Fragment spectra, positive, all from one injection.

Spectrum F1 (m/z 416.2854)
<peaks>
75.0443 3022 (C3H7O2+)
87.0441 1045 (C4H7O2+)
89.0598 9291 (C4H9O2+)
97.0647 674 (C6H9O+)
99.0805 677 (C6H11O+)
113.0596 733 (C6H9O2+)
115.0754 2359 (C6H11O2+)
117.0910 4148 (C6H13O2+)
131.0703 1113 (C6H11O3+)
133.0859 9999 (C6H13O3+)
149.0810 691 (C6H13O4+)
173.1174 1120 (C9H17O3+)
175.1328 671 (C9H19O3+)
177.1122 1913 (C8H17O4+)
191.1277 1673 (C9H19O4+)
249.1695 911
283.1751 761 (C12H27O7+ loss of C6H15NO2)
399.2587 3186 (C18H39O9+ loss of NH3)
</peaks>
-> Likely formula C18H38O9 ([M+NH4]+, ion C18H42NO9+). Confidence 1.00. Elutes at 4.6 min.

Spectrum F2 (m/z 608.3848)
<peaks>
87.0441 1218 (C4H7O2+)
89.0597 9999 (C4H9O2+)
131.0702 428
133.0858 6396 (C6H13O3+)
177.1120 1925 (C8H17O4+)
591.3574 500
</peaks>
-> C26H54O14, [M+NH4]+: HO-PEG13-OH or an isomer (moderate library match). OCCOCCOCCOCCOCCOCCOCCOCCOCCOCCOCCOCCOCCO. Elutes at 4.6 min.

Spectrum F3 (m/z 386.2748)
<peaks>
81.0700 751 (C6H9+)
83.0492 9999 (C5H7O+)
85.0648 899 (C5H9O+)
87.0441 790 (C4H7O2+)
101.0596 632 (C5H9O2+)
127.0752 1896 (C7H11O2+)
129.0908 1193 (C7H13O2+)
141.0908 4108 (C8H13O2+)
159.1015 523 (C8H15O3+)
217.1433 508
293.1956 1359 (C14H29O6+ loss of C3H11NO2)
369.2481 922 (C17H37O8+ loss of NH3)
</peaks>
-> Likely formula C17H36O8 ([M+NH4]+, ion C17H40NO8+). Confidence 0.95. Elutes at 4.6 min.
Structure candidates for C17H36O8 [M+NH4]+, most likely first: 18% pentaerythritol propoxylate (5/4 PO/OH), CC(O)COCC(COCC(C)O)(COCC(C)O)COCC(C)O; 15% OCCCOCC(COCCCO)(COCCCO)COCCCO; 67% none of these

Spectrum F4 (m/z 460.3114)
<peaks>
75.0443 696 (C3H7O2+)
81.0701 1772 (C6H9+)
83.0493 9999 (C5H7O+)
85.0649 799 (C5H9O+)
87.0442 3015 (C4H7O2+)
89.0598 5029 (C4H9O2+)
99.0441 1071 (C5H7O2+)
101.0598 1993 (C5H9O2+)
109.0648 712 (C7H9O+)
127.0753 4938 (C7H11O2+)
129.0909 1780 (C7H13O2+)
133.0859 3872 (C6H13O3+)
141.0910 2119 (C8H13O2+)
159.1016 1467 (C8H15O3+)
177.1122 1300 (C8H17O4+)
217.1435 713 (C11H21O4+)
309.1907 706
443.2851 2986 (C20H43O10+ loss of NH3)
</peaks>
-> Likely formula C20H42O10 ([M+NH4]+, ion C20H46NO10+). Confidence 0.91. Elutes at 4.7 min.
Structure candidates for C20H42O10 [M+NH4]+, most likely first: 10% CC(O)COCC(COCCOCCOCCO)(COCC(C)O)COCC(C)O (in silico); 4% 1,2,3,4,5-pentakis(2-methoxyethoxy)pentane, COCCOCC(OCCOC)C(OCCOC)C(COCCOC)OCCOC; 86% none of these

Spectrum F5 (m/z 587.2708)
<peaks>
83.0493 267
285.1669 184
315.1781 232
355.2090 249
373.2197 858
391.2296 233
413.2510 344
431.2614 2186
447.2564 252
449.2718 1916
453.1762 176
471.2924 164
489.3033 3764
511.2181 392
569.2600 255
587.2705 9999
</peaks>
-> Unassigned. Elutes at 4.8 min.

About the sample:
Source given for the study: environmental samples
Acquired on: Q Exactive
Preparation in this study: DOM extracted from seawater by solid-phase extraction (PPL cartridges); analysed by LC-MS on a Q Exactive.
Setting: coral reef
Material: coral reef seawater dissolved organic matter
Method: Q Exactive LC-MS
Extract: solid-phase extraction (PPL)
Project: DOM - Curacao Coral Reef
